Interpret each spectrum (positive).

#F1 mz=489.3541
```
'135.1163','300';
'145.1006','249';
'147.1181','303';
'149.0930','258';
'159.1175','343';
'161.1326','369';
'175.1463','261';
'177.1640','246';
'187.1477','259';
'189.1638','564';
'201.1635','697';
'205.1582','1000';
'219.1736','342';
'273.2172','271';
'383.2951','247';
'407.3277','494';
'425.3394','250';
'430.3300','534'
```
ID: Composition C30H49O5+; not identified further. Class: Prenol lipids. Retention time: 7.1 min.
Peak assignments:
- 135.1163 = C10H15+
- 145.1006 = C11H13+
- 159.1175 = C12H15+
- 161.1326 = C12H17+
- 177.1640 = C13H21+
- 187.1477 = C14H19+
- 189.1638 = C14H21+
- 201.1635 = C15H21+
- 205.1582 = C14H21O+
- 219.1736 = C15H23O+
- 383.2951 = C26H39O2+
- 425.3394 = C29H45O2+

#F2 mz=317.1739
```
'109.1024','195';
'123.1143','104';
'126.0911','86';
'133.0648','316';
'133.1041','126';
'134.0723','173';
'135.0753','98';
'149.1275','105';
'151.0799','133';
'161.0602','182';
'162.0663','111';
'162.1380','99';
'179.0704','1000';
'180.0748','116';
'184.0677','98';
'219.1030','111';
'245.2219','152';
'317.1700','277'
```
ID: Composition C19H25O4+; not identified further. Retention time: 7.4 min.
Peak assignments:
- 133.0648 = C9H9O+
- 134.0723 = C9H10O+•
- 161.0602 = C10H9O2+
- 179.0704 = C10H11O3+
- 219.1030 = C13H15O3+

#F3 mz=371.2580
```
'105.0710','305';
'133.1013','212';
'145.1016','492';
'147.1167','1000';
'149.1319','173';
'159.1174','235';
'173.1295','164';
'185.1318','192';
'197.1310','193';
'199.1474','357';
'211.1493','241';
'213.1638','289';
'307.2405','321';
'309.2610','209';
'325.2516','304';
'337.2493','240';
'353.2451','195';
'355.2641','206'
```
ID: Composition C24H35O3+; not identified further. Class: Steroids and steroid derivatives. Retention time: 7.5 min.
Peak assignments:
- 133.1013 = C10H13+
- 145.1016 = C11H13+
- 147.1167 = C11H15+
- 149.1319 = C11H17+
- 159.1174 = C12H15+
- 185.1318 = C14H17+
- 199.1474 = C15H19+
- 211.1493 = C16H19+
- 213.1638 = C16H21+
- 307.2405 = C23H31+
- 325.2516 = C23H33O+

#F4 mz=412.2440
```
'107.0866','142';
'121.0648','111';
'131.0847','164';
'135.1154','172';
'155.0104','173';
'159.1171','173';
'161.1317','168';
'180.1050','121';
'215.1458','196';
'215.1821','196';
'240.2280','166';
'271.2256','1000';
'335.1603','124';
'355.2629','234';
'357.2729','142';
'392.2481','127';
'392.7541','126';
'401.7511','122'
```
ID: [M+H]+ of LPE 13:0, C18H38NO7P (rule-based lipid annotation). Retention time: 7.4 min.
Peak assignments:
- 121.0648 = C8H9O+
- 131.0847 = C10H11+
- 155.0104 = C3H8O5P+
- 159.1171 = C12H15+
- 161.1317 = C12H17+
- 271.2256 = C16H31O3+
- 335.1603 = C15H28O6P+

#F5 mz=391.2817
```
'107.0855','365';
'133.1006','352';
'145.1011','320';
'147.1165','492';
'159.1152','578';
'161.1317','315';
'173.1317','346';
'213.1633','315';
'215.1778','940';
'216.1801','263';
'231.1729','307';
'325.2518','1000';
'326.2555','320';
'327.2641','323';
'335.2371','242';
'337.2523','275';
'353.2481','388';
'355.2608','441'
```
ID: Composition C24H39O4+; not identified further. Class: Steroids and steroid derivatives. May be an in-source fragment. Retention time: 7.3 min.
Peak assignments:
- 107.0855 = C8H11+
- 133.1006 = C10H13+
- 145.1011 = C11H13+
- 147.1165 = C11H15+
- 161.1317 = C12H17+
- 173.1317 = C13H17+
- 213.1633 = C16H21+
- 231.1729 = C16H23O+
- 325.2518 = C23H33O+
- 337.2523 = C24H33O+

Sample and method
Species: Homo sapiens
Acquired on: maXis
Method: aqueous extract, maXis
Material: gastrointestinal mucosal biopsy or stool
Title: Human dataset
Accession: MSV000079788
